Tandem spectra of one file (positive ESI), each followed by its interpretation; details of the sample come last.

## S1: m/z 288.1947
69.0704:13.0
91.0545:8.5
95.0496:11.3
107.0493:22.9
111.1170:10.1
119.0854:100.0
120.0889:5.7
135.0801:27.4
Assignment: Ion C18H26NO2+, likely [M+NH4]+ of C18H22O2; structure open. Likely class: Benzene and substituted derivatives. Confidence 0.97. tR 3.2 min.
Peaks: 69.0704 = C5H9+ | 91.0545 = C7H7+ loss of C11H19NO2 | 95.0496 = C6H7O+ loss of C12H19NO | 107.0493 = C7H7O+ loss of C11H19NO | 111.1170 = C8H15+ loss of C10H11NO2 | 119.0854 = C9H11+ loss of C9H15NO2 | 135.0801 = C9H11O+ loss of C9H15NO
Ranked candidates for C18H22O2 [M+NH4]+: Dicumyl peroxide, CC(C)(OOC(C)(C)c1ccccc1)c1ccccc1: 10% | other: 90%

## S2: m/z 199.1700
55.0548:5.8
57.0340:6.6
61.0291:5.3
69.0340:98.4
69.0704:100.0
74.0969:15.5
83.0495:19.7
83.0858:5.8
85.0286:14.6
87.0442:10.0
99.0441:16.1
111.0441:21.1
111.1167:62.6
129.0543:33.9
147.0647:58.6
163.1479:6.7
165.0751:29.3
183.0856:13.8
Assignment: The ion is C12H23O2+. Confidence 0.91. tR 1.9 min.
Peaks: 55.0548 = C4H7+ loss of C8H16O2 | 57.0340 = C3H5O+ loss of C9H18O | 61.0291 = C2H5O2+ loss of C10H18 | 69.0340 = C4H5O+ loss of C8H18O | 69.0704 = C5H9+ loss of C7H14O2 | 83.0495 = C5H7O+ loss of C7H16O | 83.0858 = C6H11+ loss of C6H12O2 | 85.0286 = C4H5O2+ loss of C8H18 | 87.0442 = C4H7O2+ loss of C8H16 | 99.0441 = C5H7O2+ loss of C7H16 | 111.1167 = C8H15+ loss of C4H8O2 | 163.1479 = C12H19+ loss of 2 H2O

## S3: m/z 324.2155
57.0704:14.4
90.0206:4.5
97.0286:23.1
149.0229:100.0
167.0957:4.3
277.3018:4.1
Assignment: Ion C18H30NO4+, likely [M+NH4]+ of C18H26O4; structure open. Likely class: Benzene and substituted derivatives. Confidence 0.93. tR 2.6 min.
Peaks: 57.0704 = C4H9+ | 97.0286 = C5H5O2+ | 149.0229 = C8H5O3+ loss of C10H25NO

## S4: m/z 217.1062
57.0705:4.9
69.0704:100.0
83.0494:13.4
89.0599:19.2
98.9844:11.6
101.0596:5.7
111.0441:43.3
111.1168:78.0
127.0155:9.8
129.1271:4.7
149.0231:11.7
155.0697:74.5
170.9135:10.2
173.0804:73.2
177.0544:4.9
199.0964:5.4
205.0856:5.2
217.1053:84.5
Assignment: Ion C10H17O5+, likely [M+H]+ of C10H16O5; structure open. Confidence 0.86. tR 2.8 min.
Peaks: 57.0705 = C4H9+ loss of C6H8O5 | 69.0704 = C5H9+ loss of C5H8O5 | 83.0494 = C5H7O+ loss of C5H10O4 | 89.0599 = C4H9O2+ loss of C6H8O3 | 101.0596 = C5H9O2+ loss of C5H8O3 | 111.0441 = C6H7O2+ loss of C4H10O3 | 111.1168 = C8H15+ loss of C2H2O5 | 129.1271 = C8H17O+ loss of C2O4 | 155.0697 = C8H11O3+ loss of C2H6O2 | 173.0804 = C8H13O4+ loss of C2H4O | 199.0964 = C10H15O4+ loss of H2O | 217.1053 = C10H17O5+ precursor
Ranked candidates: Lactone G (AA-DEG), O=C1CCCCC(=O)OCCOCCO1 as [M+H]+: 30% | bis(2-hydroxyethyl) hexanedioate, O=C(CCCCC(=O)OCCO)OCCO as [M+H-H2O]+: 10% | 6-[2-(2-hydroxyethoxy)ethoxy]-6-oxohexanoic acid, O=C(O)CCCCC(=O)OCCOCCO as [M+H-H2O]+: 3% | other: 57%

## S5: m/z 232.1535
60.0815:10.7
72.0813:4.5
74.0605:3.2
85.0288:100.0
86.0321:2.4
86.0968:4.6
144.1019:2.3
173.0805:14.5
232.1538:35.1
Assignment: Fragments are those of a acylcarnitine. Mass fits CAR 4:0, C11H21NO4, as [M+H]+. tR 1.6 min.
Peaks: 60.0815 = C3H10N+ loss of C8H12O4 | 72.0813 = C4H10N+ loss of C7H12O4 | 85.0288 = C4H5O2+ loss of C7H17NO2 | 86.0968 = C5H12N+ loss of C6H10O4 | 173.0805 = C8H13O4+ loss of C3H9N | 232.1538 = C11H22NO4+ precursor

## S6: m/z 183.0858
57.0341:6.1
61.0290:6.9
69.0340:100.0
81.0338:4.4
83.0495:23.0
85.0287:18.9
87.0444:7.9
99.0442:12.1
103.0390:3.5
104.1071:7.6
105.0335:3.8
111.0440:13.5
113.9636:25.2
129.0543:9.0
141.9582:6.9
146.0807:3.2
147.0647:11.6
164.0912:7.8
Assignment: C6H14O6, [M+H]+: Mannitol or an isomer (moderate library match). OCC(O)C(O)C(O)C(O)CO. tR 1.5 min.
Peaks: 57.0341 = C3H5O+ loss of C3H10O5 | 61.0290 = C2H5O2+ loss of C4H10O4 | 69.0340 = C4H5O+ loss of C2H10O5 | 83.0495 = C5H7O+ loss of CH8O5 | 85.0287 = C4H5O2+ loss of C2H10O4 | 87.0444 = C4H7O2+ loss of C2H8O4 | 99.0442 = C5H7O2+ loss of CH8O4 | 103.0390 = C4H7O3+ loss of C2H8O3 | 111.0440 = C6H7O2+ loss of H8O4 | 129.0543 = C6H9O3+ loss of 3 H2O | 147.0647 = C6H11O4+ loss of 2 H2O

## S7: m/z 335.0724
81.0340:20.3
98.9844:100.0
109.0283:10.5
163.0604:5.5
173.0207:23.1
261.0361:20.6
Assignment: Ion C9H20O11P+, likely [M+H]+ of C9H19O11P; structure open. Likely class: Glycerophospholipids. Confidence 1.00. tR 2.2 min.
Peaks: 81.0340 = C5H5O+ | 98.9844 = H4O4P+ | 109.0283 = C6H5O2+ | 163.0604 = C6H11O5+ loss of C3H9O6P | 173.0207 = C3H10O6P+ loss of C6H10O5 | 261.0361 = C6H14O9P+ loss of C3H6O2
Ranked candidates for C9H19O11P [M+H]+: Glycerylphosphoinositol, O=P(O)(OCC(O)CO)OC1C(O)C(O)C(O)C(O)C1O: 39% | O=P(O)(OCC(O)CO)OC1OC(CO)C(O)C(O)C1O: 4% | O=P(O)(OC(CO)CO)OC1C(O)C(O)C(O)C(O)C1O (in silico): 3% | other: 54%

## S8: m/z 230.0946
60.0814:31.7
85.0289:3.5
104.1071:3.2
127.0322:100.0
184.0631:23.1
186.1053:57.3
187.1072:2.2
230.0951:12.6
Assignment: The ion is C9H16N3O2S+. Likely class: Carboxylic acids and derivatives. Confidence 1.00. tR 1.6 min.
Peaks: 60.0814 = C3H10N+ loss of C6H6N2O2S | 127.0322 = C5H7N2S+ loss of C4H9NO2 | 186.1053 = C8H16N3S+ loss of CO2 | 230.0951 = C9H16N3O2S+ precursor

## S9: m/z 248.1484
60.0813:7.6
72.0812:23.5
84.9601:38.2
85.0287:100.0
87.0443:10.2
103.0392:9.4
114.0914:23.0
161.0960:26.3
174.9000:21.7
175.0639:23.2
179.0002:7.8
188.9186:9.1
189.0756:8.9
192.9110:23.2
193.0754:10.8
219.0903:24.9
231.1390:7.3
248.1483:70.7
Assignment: CAR 4:0;O, C11H21NO5, [M+H]+; acylcarnitine by its class-specific fragments. tR 1.4 min.
Peaks: 60.0813 = C3H10N+ loss of C8H12O5 | 72.0812 = C4H10N+ loss of C7H12O5 | 85.0287 = C4H5O2+ loss of C7H17NO3 | 87.0443 = C4H7O2+ loss of C7H15NO3 | 103.0392 = C4H7O3+ loss of C7H15NO2 | 114.0914 = C6H12NO+ loss of C5H10O4 | 189.0756 = C8H13O5+ loss of C3H9N | 248.1483 = C11H22NO5+ precursor

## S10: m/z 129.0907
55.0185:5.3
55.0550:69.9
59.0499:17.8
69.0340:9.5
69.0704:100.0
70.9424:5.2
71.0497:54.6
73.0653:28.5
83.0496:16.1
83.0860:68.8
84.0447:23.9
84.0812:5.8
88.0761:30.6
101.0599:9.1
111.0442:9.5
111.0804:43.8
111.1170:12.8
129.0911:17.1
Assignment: Ion C7H13O2+, likely [M+H]+ of C7H12O2; structure open. Confidence 0.92. tR 4.2 min.
Peaks: 55.0185 = C3H3O+ loss of C4H10O | 55.0550 = C4H7+ loss of C3H6O2 | 59.0499 = C3H7O+ loss of C4H6O | 69.0340 = C4H5O+ loss of C3H8O | 69.0704 = C5H9+ loss of C2H4O2 | 71.0497 = C4H7O+ loss of C3H6O | 73.0653 = C4H9O+ loss of C3H4O | 83.0496 = C5H7O+ loss of C2H6O | 83.0860 = C6H11+ loss of CH2O2 | 101.0599 = C5H9O2+ loss of C2H4 | 111.0804 = C7H11O+ loss of H2O | 129.0911 = C7H13O2+ precursor

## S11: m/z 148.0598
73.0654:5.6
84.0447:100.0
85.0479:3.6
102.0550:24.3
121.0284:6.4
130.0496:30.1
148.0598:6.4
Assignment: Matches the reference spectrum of glutamic acid. Formula C5H9NO4, ion [M+H]+, structure NC(CCC(=O)O)C(=O)O. tR 1.6 min.
Peaks: 84.0447 = C4H6NO+ loss of CH2O2 + H2O | 102.0550 = C4H8NO2+ loss of CH2O2 | 130.0496 = C5H8NO3+ loss of H2O | 148.0598 = C5H10NO4+ precursor

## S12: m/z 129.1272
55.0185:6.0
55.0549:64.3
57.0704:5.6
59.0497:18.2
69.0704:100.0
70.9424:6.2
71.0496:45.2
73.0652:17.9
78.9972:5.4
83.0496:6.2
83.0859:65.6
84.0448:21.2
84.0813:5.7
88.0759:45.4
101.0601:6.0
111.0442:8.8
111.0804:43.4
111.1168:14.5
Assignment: Ion C8H17O+, likely [M+H]+ of C8H16O; structure open. Confidence 0.94. tR 3.2 min.
Peaks: 55.0549 = C4H7+ loss of C4H10O | 57.0704 = C4H9+ loss of C4H8O | 59.0497 = C3H7O+ loss of C5H10 | 69.0704 = C5H9+ loss of C3H8O | 71.0496 = C4H7O+ loss of C4H10 | 73.0652 = C4H9O+ loss of C4H8 | 83.0859 = C6H11+ loss of C2H6O | 111.1168 = C8H15+ loss of H2O
Ranked candidates for C8H16O [M+H]+: 1-Octen-3-ol, C=CC(O)CCCCC: 10% | 3,4-dimethylhexanal, CCC(C)C(C)CC=O: 3% | other: 87%

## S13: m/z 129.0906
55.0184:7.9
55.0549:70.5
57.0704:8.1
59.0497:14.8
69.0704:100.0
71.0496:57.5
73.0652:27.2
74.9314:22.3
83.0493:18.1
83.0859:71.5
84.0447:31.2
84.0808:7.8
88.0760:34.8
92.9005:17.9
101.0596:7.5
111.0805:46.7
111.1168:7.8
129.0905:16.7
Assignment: Ion C7H13O2+, likely [M+H]+ of C7H12O2; structure open. Confidence 0.91. tR 2.6 min.
Peaks: 55.0184 = C3H3O+ loss of C4H10O | 55.0549 = C4H7+ loss of C3H6O2 | 57.0704 = C4H9+ loss of C3H4O2 | 59.0497 = C3H7O+ loss of C4H6O | 69.0704 = C5H9+ loss of C2H4O2 | 71.0496 = C4H7O+ loss of C3H6O | 73.0652 = C4H9O+ loss of C3H4O | 83.0493 = C5H7O+ loss of C2H6O | 83.0859 = C6H11+ loss of CH2O2 | 101.0596 = C5H9O2+ loss of C2H4 | 111.0805 = C7H11O+ loss of H2O | 129.0905 = C7H13O2+ precursor

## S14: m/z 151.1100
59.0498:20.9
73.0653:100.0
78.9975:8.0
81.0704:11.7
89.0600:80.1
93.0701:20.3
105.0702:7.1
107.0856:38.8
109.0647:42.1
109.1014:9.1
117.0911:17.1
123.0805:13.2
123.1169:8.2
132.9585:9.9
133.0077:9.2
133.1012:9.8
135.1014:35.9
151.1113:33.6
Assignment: The ion is C10H15O+. Confidence 0.92. tR 0.7 min.
Peaks: 59.0498 = C3H7O+ loss of C7H8 | 73.0653 = C4H9O+ loss of C6H6 | 81.0704 = C6H9+ loss of C4H6O | 93.0701 = C7H9+ loss of C3H6O | 105.0702 = C8H9+ loss of C2H6O | 107.0856 = C8H11+ loss of C2H4O | 109.0647 = C7H9O+ loss of C3H6 | 109.1014 = C8H13+ loss of C2H2O | 123.0805 = C8H11O+ loss of C2H4 | 123.1169 = C9H15+ loss of CO | 133.1012 = C10H13+ loss of H2O | 151.1113 = C10H15O+ precursor

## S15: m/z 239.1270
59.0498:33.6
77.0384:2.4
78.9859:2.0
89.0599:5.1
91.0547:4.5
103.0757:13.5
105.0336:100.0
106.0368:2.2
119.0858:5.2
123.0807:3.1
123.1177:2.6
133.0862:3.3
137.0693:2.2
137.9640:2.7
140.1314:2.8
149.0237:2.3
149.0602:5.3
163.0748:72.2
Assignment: Ion C13H19O4+, likely [M+H]+ of C13H18O4; structure open. Confidence 0.99. tR 1.0 min.
Peaks: 59.0498 = C3H7O+ loss of C10H12O3 | 89.0599 = C4H9O2+ loss of C9H10O2 | 91.0547 = C7H7+ loss of C6H12O4 | 103.0757 = C5H11O2+ loss of C8H8O2 | 105.0336 = C7H5O+ loss of C6H14O3 | 119.0858 = C9H11+ loss of C4H8O4 | 149.0602 = C9H9O2+ loss of C4H10O2 | 163.0748 = C10H11O2+ loss of C3H8O2
Ranked candidates for C13H18O4 [M+H]+: 2-[2-(2-methoxyethoxy)ethoxy]-1-phenylethanone, COCCOCCOCC(=O)c1ccccc1: 14% | 1-(2-hydroxypropoxy)propan-2-yl benzoate, CC(O)COCC(C)OC(=O)c1ccccc1: 9% | other: 77%

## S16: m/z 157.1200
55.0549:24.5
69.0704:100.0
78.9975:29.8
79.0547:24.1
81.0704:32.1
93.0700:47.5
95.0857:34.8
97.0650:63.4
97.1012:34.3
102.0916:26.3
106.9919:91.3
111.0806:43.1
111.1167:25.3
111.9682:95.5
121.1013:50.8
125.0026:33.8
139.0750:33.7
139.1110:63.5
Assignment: The ion is C9H17O2+. Confidence 0.92. tR 3.4 min.
Peaks: 55.0549 = C4H7+ loss of C5H10O2 | 69.0704 = C5H9+ loss of C4H8O2 | 79.0547 = C6H7+ loss of C3H10O2 | 81.0704 = C6H9+ loss of C3H8O2 | 93.0700 = C7H9+ loss of C2H8O2 | 95.0857 = C7H11+ loss of C2H6O2 | 97.0650 = C6H9O+ loss of C3H8O | 97.1012 = C7H13+ loss of C2H4O2 | 111.0806 = C7H11O+ loss of C2H6O | 111.1167 = C8H15+ loss of CH2O2 | 121.1013 = C9H13+ loss of 2 H2O | 139.1110 = C9H15O+ loss of H2O

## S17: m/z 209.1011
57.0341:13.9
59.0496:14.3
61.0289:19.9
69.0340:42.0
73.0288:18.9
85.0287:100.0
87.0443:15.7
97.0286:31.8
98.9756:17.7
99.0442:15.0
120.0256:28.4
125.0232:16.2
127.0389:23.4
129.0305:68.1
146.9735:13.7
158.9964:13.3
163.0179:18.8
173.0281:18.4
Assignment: Ion C8H17O6+, likely [M+H]+ of C8H16O6; structure open. Confidence 0.98. tR 1.7 min.
Peaks: 57.0341 = C3H5O+ loss of C5H12O5 | 59.0496 = C3H7O+ loss of C5H10O5 | 61.0289 = C2H5O2+ loss of C6H12O4 | 69.0340 = C4H5O+ loss of C4H12O5 | 73.0288 = C3H5O2+ loss of C5H12O4 | 85.0287 = C4H5O2+ loss of C4H12O4 | 87.0443 = C4H7O2+ loss of C4H10O4 | 97.0286 = C5H5O2+ loss of C3H12O4 | 99.0442 = C5H7O2+ loss of C3H10O4 | 125.0232 = C6H5O3+ loss of C2H12O3 | 127.0389 = C6H7O3+ loss of C2H10O3

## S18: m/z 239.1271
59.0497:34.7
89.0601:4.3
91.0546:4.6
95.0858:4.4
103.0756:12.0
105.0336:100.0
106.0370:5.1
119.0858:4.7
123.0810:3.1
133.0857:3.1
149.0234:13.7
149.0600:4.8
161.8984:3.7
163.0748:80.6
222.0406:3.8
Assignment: Ion C13H19O4+, likely [M+H]+ of C13H18O4; structure open. Confidence 0.99. tR 0.2 min.
Peaks: 59.0497 = C3H7O+ loss of C10H12O3 | 89.0601 = C4H9O2+ loss of C9H10O2 | 91.0546 = C7H7+ loss of C6H12O4 | 95.0858 = C7H11+ loss of C6H8O4 | 103.0756 = C5H11O2+ loss of C8H8O2 | 105.0336 = C7H5O+ loss of C6H14O3 | 119.0858 = C9H11+ loss of C4H8O4 | 149.0600 = C9H9O2+ loss of C4H10O2 | 163.0748 = C10H11O2+ loss of C3H8O2
Ranked candidates for C13H18O4 [M+H]+: 2-[2-(2-methoxyethoxy)ethoxy]-1-phenylethanone, COCCOCCOCC(=O)c1ccccc1: 14% | 1-(2-hydroxypropoxy)propan-2-yl benzoate, CC(O)COCC(C)OC(=O)c1ccccc1: 9% | other: 77%

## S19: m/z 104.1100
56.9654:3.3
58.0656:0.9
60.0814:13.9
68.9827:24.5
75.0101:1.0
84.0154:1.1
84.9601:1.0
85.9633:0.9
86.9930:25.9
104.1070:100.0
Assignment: Not annotated. tR 1.2 min.

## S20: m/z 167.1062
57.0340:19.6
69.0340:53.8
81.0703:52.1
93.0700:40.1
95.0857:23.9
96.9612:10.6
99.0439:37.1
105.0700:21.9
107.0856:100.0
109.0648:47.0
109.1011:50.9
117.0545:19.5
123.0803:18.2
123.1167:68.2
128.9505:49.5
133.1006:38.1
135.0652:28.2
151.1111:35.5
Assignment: The ion is C10H15O2+. Confidence 0.98. tR 0.9 min.
Peaks: 57.0340 = C3H5O+ loss of C7H10O | 69.0340 = C4H5O+ loss of C6H10O | 81.0703 = C6H9+ loss of C4H6O2 | 93.0700 = C7H9+ loss of C3H6O2 | 95.0857 = C7H11+ loss of C3H4O2 | 99.0439 = C5H7O2+ loss of C5H8 | 105.0700 = C8H9+ loss of C2H6O2 | 107.0856 = C8H11+ loss of C2H4O2 | 109.0648 = C7H9O+ loss of C3H6O | 109.1011 = C8H13+ loss of C2H2O2 | 123.0803 = C8H11O+ loss of C2H4O | 123.1167 = C9H15+ loss of CO2

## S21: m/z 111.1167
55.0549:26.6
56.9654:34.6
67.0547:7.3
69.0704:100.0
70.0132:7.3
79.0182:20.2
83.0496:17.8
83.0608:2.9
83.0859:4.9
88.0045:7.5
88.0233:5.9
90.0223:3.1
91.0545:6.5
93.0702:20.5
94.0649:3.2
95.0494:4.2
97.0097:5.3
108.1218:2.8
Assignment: The ion is C8H15+. Confidence 1.00. tR 4.0 min.
Peaks: 55.0549 = C4H7+ loss of C4H8 | 67.0547 = C5H7+ loss of C3H8 | 69.0704 = C5H9+ loss of C3H6 | 83.0859 = C6H11+ loss of C2H4

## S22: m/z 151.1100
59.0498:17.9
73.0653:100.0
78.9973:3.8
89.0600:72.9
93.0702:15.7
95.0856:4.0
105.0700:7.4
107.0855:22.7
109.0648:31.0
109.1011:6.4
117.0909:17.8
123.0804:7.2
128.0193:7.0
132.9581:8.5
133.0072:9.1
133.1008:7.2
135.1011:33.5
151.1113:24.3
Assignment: The ion is C10H15O+. Confidence 0.92. tR 0.3 min.
Peaks: 59.0498 = C3H7O+ loss of C7H8 | 73.0653 = C4H9O+ loss of C6H6 | 93.0702 = C7H9+ loss of C3H6O | 95.0856 = C7H11+ loss of C3H4O | 105.0700 = C8H9+ loss of C2H6O | 107.0855 = C8H11+ loss of C2H4O | 109.0648 = C7H9O+ loss of C3H6 | 109.1011 = C8H13+ loss of C2H2O | 123.0804 = C8H11O+ loss of C2H4 | 133.1008 = C10H13+ loss of H2O | 151.1113 = C10H15O+ precursor

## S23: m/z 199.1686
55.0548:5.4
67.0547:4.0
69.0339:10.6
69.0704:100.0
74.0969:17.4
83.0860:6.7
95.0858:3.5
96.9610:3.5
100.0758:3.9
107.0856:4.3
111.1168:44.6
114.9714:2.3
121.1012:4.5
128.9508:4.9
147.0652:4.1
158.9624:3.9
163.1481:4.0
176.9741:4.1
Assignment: The ion is C12H23O2+. Confidence 1.00. tR 2.3 min.
Peaks: 55.0548 = C4H7+ loss of C8H16O2 | 69.0339 = C4H5O+ loss of C8H18O | 69.0704 = C5H9+ loss of C7H14O2 | 83.0860 = C6H11+ loss of C6H12O2 | 107.0856 = C8H11+ loss of C4H12O2 | 111.1168 = C8H15+ loss of C4H8O2 | 121.1012 = C9H13+ loss of C3H10O2 | 163.1481 = C12H19+ loss of 2 H2O

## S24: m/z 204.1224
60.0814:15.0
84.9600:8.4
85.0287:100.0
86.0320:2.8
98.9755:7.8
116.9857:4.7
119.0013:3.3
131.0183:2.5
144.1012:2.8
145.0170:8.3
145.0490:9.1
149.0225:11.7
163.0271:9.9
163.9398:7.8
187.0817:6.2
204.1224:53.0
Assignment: The ion is C9H18NO4+. Likely class: Fatty Acyls. Confidence 1.00. tR 1.3 min.
Peaks: 60.0814 = C3H10N+ loss of C6H8O4 | 85.0287 = C4H5O2+ loss of C5H13NO2 | 145.0490 = C6H9O4+ loss of C3H9N | 204.1224 = C9H18NO4+ precursor
Ranked candidates for C9H18NO4 [M+H]+: Acetylcarnitine, CC(=O)OC(CC(=O)O)C[N+](C)(C)C: 30% | other: 70%

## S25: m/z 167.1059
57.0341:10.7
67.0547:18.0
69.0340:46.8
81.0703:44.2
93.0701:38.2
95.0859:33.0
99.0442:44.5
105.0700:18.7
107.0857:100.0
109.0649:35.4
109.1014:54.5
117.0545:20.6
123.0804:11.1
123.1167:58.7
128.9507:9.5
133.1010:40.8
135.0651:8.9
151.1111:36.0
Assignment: The ion is C10H15O2+. Confidence 0.98. tR 3.5 min.
Peaks: 57.0341 = C3H5O+ loss of C7H10O | 67.0547 = C5H7+ loss of C5H8O2 | 69.0340 = C4H5O+ loss of C6H10O | 81.0703 = C6H9+ loss of C4H6O2 | 93.0701 = C7H9+ loss of C3H6O2 | 95.0859 = C7H11+ loss of C3H4O2 | 99.0442 = C5H7O2+ loss of C5H8 | 105.0700 = C8H9+ loss of C2H6O2 | 107.0857 = C8H11+ loss of C2H4O2 | 109.0649 = C7H9O+ loss of C3H6O | 109.1014 = C8H13+ loss of C2H2O2 | 123.0804 = C8H11O+ loss of C2H4O | 123.1167 = C9H15+ loss of CO2

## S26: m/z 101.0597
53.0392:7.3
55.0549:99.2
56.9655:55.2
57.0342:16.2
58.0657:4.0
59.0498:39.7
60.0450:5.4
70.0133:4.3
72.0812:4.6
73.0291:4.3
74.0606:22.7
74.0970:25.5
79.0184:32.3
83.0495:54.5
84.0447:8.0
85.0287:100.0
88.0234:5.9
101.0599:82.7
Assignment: The ion is C5H9O2+. Possibly formed in the source. Confidence 1.00. tR 0.6 min.
Peaks: 53.0392 = C4H5+ loss of CH4O2 | 55.0549 = C4H7+ loss of CH2O2 | 57.0342 = C3H5O+ loss of C2H4O | 59.0498 = C3H7O+ loss of C2H2O | 73.0291 = C3H5O2+ loss of C2H4 | 83.0495 = C5H7O+ loss of H2O | 85.0287 = C4H5O2+ loss of CH4 | 101.0599 = C5H9O2+ precursor

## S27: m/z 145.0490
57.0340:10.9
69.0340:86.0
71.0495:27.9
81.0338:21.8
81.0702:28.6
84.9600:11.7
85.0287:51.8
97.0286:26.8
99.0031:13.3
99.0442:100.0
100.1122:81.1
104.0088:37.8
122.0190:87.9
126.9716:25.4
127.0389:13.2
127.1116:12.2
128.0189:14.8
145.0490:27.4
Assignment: The ion is C6H9O4+. Confidence 0.99. tR 0.8 min.
Peaks: 57.0340 = C3H5O+ loss of C3H4O3 | 69.0340 = C4H5O+ loss of C2H4O3 | 71.0495 = C4H7O+ loss of C2H2O3 | 81.0338 = C5H5O+ loss of CH2O2 + H2O | 85.0287 = C4H5O2+ loss of C2H4O2 | 97.0286 = C5H5O2+ loss of CH4O2 | 99.0442 = C5H7O2+ loss of CH2O2 | 127.0389 = C6H7O3+ loss of H2O | 145.0490 = C6H9O4+ precursor

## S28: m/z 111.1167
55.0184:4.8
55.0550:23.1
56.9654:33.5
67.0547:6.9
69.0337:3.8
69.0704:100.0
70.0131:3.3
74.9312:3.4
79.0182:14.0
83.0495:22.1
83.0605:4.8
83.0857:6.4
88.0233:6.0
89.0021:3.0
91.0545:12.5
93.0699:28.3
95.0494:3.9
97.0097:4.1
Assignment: The ion is C8H15+. Confidence 1.00. tR 2.4 min.
Peaks: 55.0550 = C4H7+ loss of C4H8 | 67.0547 = C5H7+ loss of C3H8 | 69.0704 = C5H9+ loss of C3H6 | 83.0857 = C6H11+ loss of C2H4

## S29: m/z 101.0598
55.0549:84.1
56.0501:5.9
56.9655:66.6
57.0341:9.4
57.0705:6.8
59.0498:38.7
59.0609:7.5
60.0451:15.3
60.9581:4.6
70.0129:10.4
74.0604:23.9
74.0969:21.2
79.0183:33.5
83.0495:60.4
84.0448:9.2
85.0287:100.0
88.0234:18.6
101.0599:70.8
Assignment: The ion is C5H9O2+. Possibly formed in the source. Confidence 1.00. tR 0.1 min.
Peaks: 55.0549 = C4H7+ loss of CH2O2 | 57.0341 = C3H5O+ loss of C2H4O | 57.0705 = C4H9+ loss of CO2 | 59.0498 = C3H7O+ loss of C2H2O | 83.0495 = C5H7O+ loss of H2O | 85.0287 = C4H5O2+ loss of CH4 | 101.0599 = C5H9O2+ precursor

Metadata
The study covers: Bacteria, Fungi
Mass spectrometer: Q Exactive Plus
Material: building material coupon swab
Setting: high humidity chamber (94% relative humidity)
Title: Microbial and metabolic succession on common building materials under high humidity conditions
